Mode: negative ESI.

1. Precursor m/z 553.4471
S [50-100%]	295.2276 [C18H31O3-]
M [10-50%]	211.2070 [C14H27O-],257.2120 [C15H29O3-]
W [0-10%]	78.9588,82.9541,96.9601,135.8342,141.1288 [C9H17O-],155.1425,249.2228 [C17H29O-],279.2332 [C18H31O2-]
Annotation: Tentative composition C33H61O6-. Likely class: Fatty Acyls. Estimated probability 0.72. Energy setting: 27.5.

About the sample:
Study organism: Stemona japonica
Mass spectrometer: Q Exactive
Project: Reference metabolome of Stemona japonica, several tissues, redundant spectra removed
